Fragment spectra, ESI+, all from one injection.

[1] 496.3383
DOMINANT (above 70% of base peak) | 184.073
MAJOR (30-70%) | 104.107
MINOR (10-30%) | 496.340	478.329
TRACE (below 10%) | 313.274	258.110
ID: LPC 16:0, C24H50NO7P, [M+H]+; lysophosphatidylcholine by its class-specific fragments. tR 459 s.
Annotated peaks: 104.107 C5H14NO+; 184.073 C5H15NO4P+; 478.329 C24H49NO6P+ (H2O lost); 496.340 C24H51NO7P+ precursor

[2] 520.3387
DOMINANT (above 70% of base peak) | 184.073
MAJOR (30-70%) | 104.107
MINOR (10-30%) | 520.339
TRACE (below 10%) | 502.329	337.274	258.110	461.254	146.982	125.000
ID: Fragments are those of a lysophosphatidylcholine. Mass fits LPC 18:2, C26H50NO7P, as [M+H]+. Double-bond position and branching are not determined. tR 442 s.
Annotated peaks: 104.107 C5H14NO+; 184.073 C5H15NO4P+; 502.329 C26H49NO6P+ (H2O lost); 520.339 C26H51NO7P+ precursor

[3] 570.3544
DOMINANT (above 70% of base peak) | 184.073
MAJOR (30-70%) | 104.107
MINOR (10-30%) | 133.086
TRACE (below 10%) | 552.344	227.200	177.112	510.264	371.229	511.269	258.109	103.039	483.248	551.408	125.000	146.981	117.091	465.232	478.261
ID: LPC 22:5, C30H52NO7P, [M+H]+; lysophosphatidylcholine by its class-specific fragments. tR 445 s.
Annotated peaks: 104.107 C5H14NO+; 184.073 C5H15NO4P+; 227.200 C14H27O2+; 552.344 C30H51NO6P+ (H2O lost)

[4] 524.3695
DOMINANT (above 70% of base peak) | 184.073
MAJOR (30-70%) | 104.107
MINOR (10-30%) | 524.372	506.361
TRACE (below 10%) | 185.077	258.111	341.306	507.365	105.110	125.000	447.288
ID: [M+H]+ of LPC 18:0, C26H54NO7P (rule-based lipid annotation). tR 540 s.
Annotated peaks: 104.107 C5H14NO+; 184.073 C5H15NO4P+; 506.361 C26H53NO6P+ (H2O lost); 524.372 C26H55NO7P+ precursor

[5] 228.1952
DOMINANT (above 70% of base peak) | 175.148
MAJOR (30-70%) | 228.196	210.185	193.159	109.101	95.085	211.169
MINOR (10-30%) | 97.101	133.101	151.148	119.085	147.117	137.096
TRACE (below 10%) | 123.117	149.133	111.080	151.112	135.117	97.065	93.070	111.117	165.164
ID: Ion formula C13H26NO2+; adduct and structure open. Likely class: Fatty Acyls. tR 583 s.
Annotated peaks: 93.070 C7H9+; 95.085 C7H11+; 97.065 C6H9O+; 97.101 C7H13+; 109.101 C8H13+; 111.080 C7H11O+; 111.117 C8H15+; 119.085 C9H11+; 123.117 C9H15+; 133.101 C10H13+ (C3H13NO2 lost); 135.117 C10H15+ (C3H11NO2 lost); 147.117 C11H15+ (C2H11NO2 lost); 149.133 C11H17+ (C2H9NO2 lost); 151.112 C10H15O+ (C3H11NO lost); 151.148 C11H19+ (C2H7NO2 lost); 165.164 C12H21+ (CH5NO2 lost); 175.148 C13H19+ (2 H2O + NH3 lost); 193.159 C13H21O+ (H2O + NH3 lost); 210.185 C13H24NO+ (H2O lost); 211.169 C13H23O2+ (NH3 lost); 228.196 C13H26NO2+ precursor

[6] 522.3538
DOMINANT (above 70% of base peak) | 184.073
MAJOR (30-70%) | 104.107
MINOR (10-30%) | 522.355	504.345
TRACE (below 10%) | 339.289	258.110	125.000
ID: lysophosphatidylcholine; LPC 18:1; C26H52NO7P; [M+H]+. tR 475 s.
Annotated peaks: 104.107 C5H14NO+; 184.073 C5H15NO4P+; 504.345 C26H51NO6P+ (H2O lost); 522.355 C26H53NO7P+ precursor

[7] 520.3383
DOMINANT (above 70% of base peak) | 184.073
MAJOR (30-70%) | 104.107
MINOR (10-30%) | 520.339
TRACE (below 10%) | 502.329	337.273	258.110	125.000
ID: lysophosphatidylcholine; LPC 18:2; C26H50NO7P; [M+H]+. tR 425 s.
Annotated peaks: 104.107 C5H14NO+; 184.073 C5H15NO4P+; 502.329 C26H49NO6P+ (H2O lost); 520.339 C26H51NO7P+ precursor

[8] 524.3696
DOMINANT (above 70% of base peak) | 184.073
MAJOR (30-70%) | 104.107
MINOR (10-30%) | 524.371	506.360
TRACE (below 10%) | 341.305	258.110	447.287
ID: Fragments are those of a lysophosphatidylcholine. Mass fits LPC 18:0, C26H54NO7P, as [M+H]+. tR 560 s.
Annotated peaks: 104.107 C5H14NO+; 184.073 C5H15NO4P+; 506.360 C26H53NO6P+ (H2O lost); 524.371 C26H55NO7P+ precursor

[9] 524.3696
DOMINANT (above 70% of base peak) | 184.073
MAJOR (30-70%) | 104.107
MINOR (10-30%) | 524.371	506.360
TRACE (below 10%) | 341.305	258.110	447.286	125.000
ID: Lipid: LPC 18:0 (C26H54NO7P, [M+H]+). tR 549 s.
Annotated peaks: 104.107 C5H14NO+; 184.073 C5H15NO4P+; 506.360 C26H53NO6P+ (H2O lost); 524.371 C26H55NO7P+ precursor

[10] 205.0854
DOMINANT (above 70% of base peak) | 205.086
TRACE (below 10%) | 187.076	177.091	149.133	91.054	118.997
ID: Ion formula C12H13O3+; adduct and structure open. tR 690 s.
Annotated peaks: 91.054 C7H7+; 177.091 C11H13O2+ (CO lost); 187.076 C12H11O2+ (H2O lost); 205.086 C12H13O3+ precursor
Structure candidates for C12H12O3 [M+H]+, most likely first: 3,6,7,8-tetrahydro-2H-furo[2,3-g]chromene-4-carbaldehyde, O=Cc1c2c(cc3c1OCCC3)OCC2: 0.08; 4-ethenyl-6-methyl-3,4-dihydro-2H-chromene-5,8-dione, C=CC1CCOC2=C1C(=O)C(C)=CC2=O: 0.06; 7-[(E)-1-hydroxyprop-1-en-2-yl]-2,3-dihydrochromen-4-one, CC(=CO)c1ccc2c(c1)OCCC2=O: 0.04; other: 0.82

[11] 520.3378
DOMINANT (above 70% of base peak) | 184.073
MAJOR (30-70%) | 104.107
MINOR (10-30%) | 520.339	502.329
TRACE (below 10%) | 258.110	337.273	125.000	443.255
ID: Fragments are those of a lysophosphatidylcholine. Mass fits LPC 18:2, C26H50NO7P, as [M+H]+. tR 413 s.
Annotated peaks: 104.107 C5H14NO+; 184.073 C5H15NO4P+; 502.329 C26H49NO6P+ (H2O lost); 520.339 C26H51NO7P+ precursor

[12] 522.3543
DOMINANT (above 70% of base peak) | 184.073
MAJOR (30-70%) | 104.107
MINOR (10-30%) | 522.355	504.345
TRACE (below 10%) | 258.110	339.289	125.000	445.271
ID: Lipid: LPC 18:1 (C26H52NO7P, [M+H]+). tR 484 s.
Annotated peaks: 104.107 C5H14NO+; 184.073 C5H15NO4P+; 504.345 C26H51NO6P+ (H2O lost); 522.355 C26H53NO7P+ precursor

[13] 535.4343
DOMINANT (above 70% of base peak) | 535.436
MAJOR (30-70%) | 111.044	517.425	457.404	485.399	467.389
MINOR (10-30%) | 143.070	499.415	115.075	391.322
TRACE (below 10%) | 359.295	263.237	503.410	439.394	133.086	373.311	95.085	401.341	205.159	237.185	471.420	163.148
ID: Best ion formula, uncertain: C33H59O5+. tR 536 s.
Annotated peaks: 95.085 C7H11+; 111.044 C6H7O2+; 115.075 C6H11O2+; 143.070 C7H11O3+; 163.148 C12H19+; 205.159 C14H21O+; 237.185 C15H25O2+; 263.237 C18H31O+; 359.295 C24H39O2+; 373.311 C25H41O2+; 401.341 C27H45O2+; 439.394 C31H51O+ (C2H8O4 lost); 457.404 C31H53O2+ (C2H6O3 lost); 467.389 C32H51O2+ (CH8O3 lost); 471.420 C32H55O2+ (CH2O2 + H2O lost); 485.399 C32H53O3+ (CH6O2 lost); 499.415 C33H55O3+ (2 H2O lost); 503.410 C32H55O4+ (CH4O lost); 517.425 C33H57O4+ (H2O lost); 535.436 C33H59O5+ precursor

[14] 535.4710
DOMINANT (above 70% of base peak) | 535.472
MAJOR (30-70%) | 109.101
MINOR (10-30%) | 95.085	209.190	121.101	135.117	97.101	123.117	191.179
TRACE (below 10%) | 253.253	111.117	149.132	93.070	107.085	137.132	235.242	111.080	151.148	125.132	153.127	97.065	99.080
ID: Ion formula C34H63O4+; adduct and structure open. Likely class: Glycerolipids. tR 817 s.
Annotated peaks: 93.070 C7H9+; 95.085 C7H11+; 97.065 C6H9O+; 97.101 C7H13+; 99.080 C6H11O+; 107.085 C8H11+; 109.101 C8H13+; 111.080 C7H11O+; 111.117 C8H15+; 121.101 C9H13+; 123.117 C9H15+; 125.132 C9H17+; 135.117 C10H15+; 137.132 C10H17+; 149.132 C11H17+; 151.148 C11H19+; 153.127 C10H17O+; 191.179 C14H23+; 209.190 C14H25O+; 235.242 C17H31+; 253.253 C17H33O+; 535.472 C34H63O4+ precursor

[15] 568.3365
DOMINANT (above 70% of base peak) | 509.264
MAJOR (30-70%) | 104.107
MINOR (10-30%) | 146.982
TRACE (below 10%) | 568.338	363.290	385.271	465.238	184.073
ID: Ion C28H52NNaO7P+, likely [M+Na]+ of C28H52NO7P; structure open. Likely class: Glycerophospholipids. tR 434 s.
Annotated peaks: 104.107 C5H14NO+; 146.982 C2H5NaO4P+; 363.290 C23H39O3+; 509.264 C25H43NaO7P+ (C3H9N lost); 568.338 C28H52NNaO7P+ precursor

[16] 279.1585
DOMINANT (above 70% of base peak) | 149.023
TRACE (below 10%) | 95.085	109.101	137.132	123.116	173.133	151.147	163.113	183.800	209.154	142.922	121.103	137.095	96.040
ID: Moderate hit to Dibutyl phthalate, CCCCOC(=O)c1ccccc1C(=O)OCCCC; C16H22O4 as [M+H]+. The formula is firmer than the structure. (Benzenoids > Benzene and substituted derivatives). tR 430 s.
Annotated peaks: 95.085 C7H11+; 109.101 C8H13+; 123.116 C9H15+; 137.095 C9H13O+; 137.132 C10H17+; 149.023 C8H5O3+

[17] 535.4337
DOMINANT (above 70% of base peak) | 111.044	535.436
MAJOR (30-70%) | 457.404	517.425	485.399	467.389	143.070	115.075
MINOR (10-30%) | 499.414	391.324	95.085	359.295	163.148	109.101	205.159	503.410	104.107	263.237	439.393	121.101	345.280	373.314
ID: Best ion formula, uncertain: C33H59O5+. tR 547 s.
Annotated peaks: 95.085 C7H11+; 109.101 C8H13+; 111.044 C6H7O2+; 115.075 C6H11O2+; 121.101 C9H13+; 143.070 C7H11O3+; 163.148 C12H19+; 205.159 C14H21O+; 263.237 C18H31O+; 345.280 C23H37O2+; 359.295 C24H39O2+; 439.393 C31H51O+ (C2H8O4 lost); 457.404 C31H53O2+ (C2H6O3 lost); 467.389 C32H51O2+ (CH8O3 lost); 485.399 C32H53O3+ (CH6O2 lost); 499.414 C33H55O3+ (2 H2O lost); 503.410 C32H55O4+ (CH4O lost); 517.425 C33H57O4+ (H2O lost); 535.436 C33H59O5+ precursor

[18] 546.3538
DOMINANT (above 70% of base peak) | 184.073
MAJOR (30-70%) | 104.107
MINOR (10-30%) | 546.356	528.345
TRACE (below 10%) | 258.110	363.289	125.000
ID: Level 3: LPC 20:3 | C28H52NO7P | [M+H]+. tR 436 s.
Annotated peaks: 104.107 C5H14NO+; 184.073 C5H15NO4P+; 528.345 C28H51NO6P+ (H2O lost); 546.356 C28H53NO7P+ precursor

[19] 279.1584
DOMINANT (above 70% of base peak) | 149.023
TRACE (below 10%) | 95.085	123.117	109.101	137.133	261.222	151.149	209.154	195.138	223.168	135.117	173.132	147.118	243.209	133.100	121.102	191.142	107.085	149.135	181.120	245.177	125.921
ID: C16H22O4, [M+H]+: Dibutyl phthalate or an isomer (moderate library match). CCCCOC(=O)c1ccccc1C(=O)OCCCC. Class: Benzenoids > Benzene and substituted derivatives. tR 553 s.
Annotated peaks: 95.085 C7H11+; 109.101 C8H13+; 121.102 C9H13+; 123.117 C9H15+; 135.117 C10H15+; 137.133 C10H17+; 149.023 C8H5O3+

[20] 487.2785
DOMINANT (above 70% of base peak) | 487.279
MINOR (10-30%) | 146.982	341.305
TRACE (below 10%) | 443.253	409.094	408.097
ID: Ion C23H45NaO7P+, likely [M+Na]+ of C23H45O7P; structure open. Likely class: Glycerophospholipids. tR 544 s.
Annotated peaks: 146.982 C2H5NaO4P+; 341.305 C21H41O3+; 443.253 C21H41NaO6P+ (C2H4O lost); 487.279 C23H45NaO7P+ precursor
Structure candidates for C23H45O7P [M+Na]+, most likely first: CCCCCCCCCCCCCCCCCC(=O)OCC(O)COP1(=O)OCCO1 (in silico): 0.19; other: 0.81

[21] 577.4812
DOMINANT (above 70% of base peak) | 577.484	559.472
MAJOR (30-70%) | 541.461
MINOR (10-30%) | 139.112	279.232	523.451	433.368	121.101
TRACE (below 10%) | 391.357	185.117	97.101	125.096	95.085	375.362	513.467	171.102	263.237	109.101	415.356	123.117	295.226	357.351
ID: Ion formula C36H65O5+; adduct and structure open. tR 497 s.
Annotated peaks: 95.085 C7H11+; 97.101 C7H13+; 109.101 C8H13+; 121.101 C9H13+; 123.117 C9H15+; 125.096 C8H13O+; 139.112 C9H15O+; 171.102 C9H15O3+; 185.117 C10H17O3+; 263.237 C18H31O+; 279.232 C18H31O2+; 295.226 C18H31O3+; 357.351 C26H45+; 375.362 C26H47O+; 391.357 C26H47O2+; 415.356 C28H47O2+; 433.368 C28H49O3+; 513.467 C35H61O2+ (CH2O2 + H2O lost); 523.451 C36H59O2+ (3 H2O lost); 541.461 C36H61O3+ (2 H2O lost); 559.472 C36H63O4+ (H2O lost); 577.484 C36H65O5+ precursor

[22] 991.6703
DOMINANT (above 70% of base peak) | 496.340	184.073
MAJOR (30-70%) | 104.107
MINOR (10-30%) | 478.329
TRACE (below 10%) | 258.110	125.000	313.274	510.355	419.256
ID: Ion formula C48H101N2O14P2+; adduct and structure open. Likely class: Glycerophospholipids. tR 460 s.
Annotated peaks: 104.107 C5H14NO+; 184.073 C5H15NO4P+; 478.329 C24H49NO6P+; 496.340 C24H51NO7P+

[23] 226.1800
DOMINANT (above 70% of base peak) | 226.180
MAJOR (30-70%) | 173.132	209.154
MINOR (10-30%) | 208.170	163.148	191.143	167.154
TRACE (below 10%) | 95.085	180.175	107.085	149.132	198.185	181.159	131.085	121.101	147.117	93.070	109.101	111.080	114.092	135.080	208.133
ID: Ion formula C13H24NO2+; adduct and structure open. tR 588 s.
Annotated peaks: 93.070 C7H9+; 95.085 C7H11+; 107.085 C8H11+; 109.101 C8H13+; 111.080 C7H11O+; 121.101 C9H13+; 131.085 C10H11+ (C3H13NO2 lost); 147.117 C11H15+ (C2H9NO2 lost); 149.132 C11H17+ (C2H7NO2 lost); 163.148 C12H19+ (CH5NO2 lost); 173.132 C13H17+ (2 H2O + NH3 lost); 180.175 C12H22N+ (CH2O2 lost); 181.159 C12H21O+ (CH3NO lost); 191.143 C13H19O+ (H2O + NH3 lost); 198.185 C12H24NO+ (CO lost); 208.170 C13H22NO+ (H2O lost); 209.154 C13H21O2+ (NH3 lost); 226.180 C13H24NO2+ precursor

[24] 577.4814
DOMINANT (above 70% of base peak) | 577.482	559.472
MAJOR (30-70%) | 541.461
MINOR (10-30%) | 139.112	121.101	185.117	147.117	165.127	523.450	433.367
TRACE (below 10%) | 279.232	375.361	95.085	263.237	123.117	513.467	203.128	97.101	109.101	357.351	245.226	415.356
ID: Ion formula C36H65O5+; adduct and structure open. tR 444 s.
Annotated peaks: 95.085 C7H11+; 97.101 C7H13+; 109.101 C8H13+; 121.101 C9H13+; 123.117 C9H15+; 139.112 C9H15O+; 147.117 C11H15+; 165.127 C11H17O+; 185.117 C10H17O3+; 203.128 C10H19O4+; 245.226 C18H29+; 263.237 C18H31O+; 279.232 C18H31O2+; 357.351 C26H45+; 375.361 C26H47O+; 415.356 C28H47O2+; 433.367 C28H49O3+; 513.467 C35H61O2+ (CH2O2 + H2O lost); 523.450 C36H59O2+ (3 H2O lost); 541.461 C36H61O3+ (2 H2O lost); 559.472 C36H63O4+ (H2O lost); 577.482 C36H65O5+ precursor

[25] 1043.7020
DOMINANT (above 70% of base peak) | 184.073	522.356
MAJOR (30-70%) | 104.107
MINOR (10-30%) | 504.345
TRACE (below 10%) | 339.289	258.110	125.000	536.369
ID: Ion formula C52H105N2O14P2+; adduct and structure open. Likely class: Glycerophospholipids. tR 467 s.
Annotated peaks: 104.107 C5H14NO+; 184.073 C5H15NO4P+

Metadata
Sample origin: Homo sapiens
Instrument: LTQ Velos ETD
Preparation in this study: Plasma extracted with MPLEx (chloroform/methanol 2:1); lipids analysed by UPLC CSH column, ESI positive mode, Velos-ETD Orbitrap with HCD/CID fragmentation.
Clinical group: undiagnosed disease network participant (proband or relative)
Material: blood plasma
Method: LC-MS/MS lipidomics, positive mode
Data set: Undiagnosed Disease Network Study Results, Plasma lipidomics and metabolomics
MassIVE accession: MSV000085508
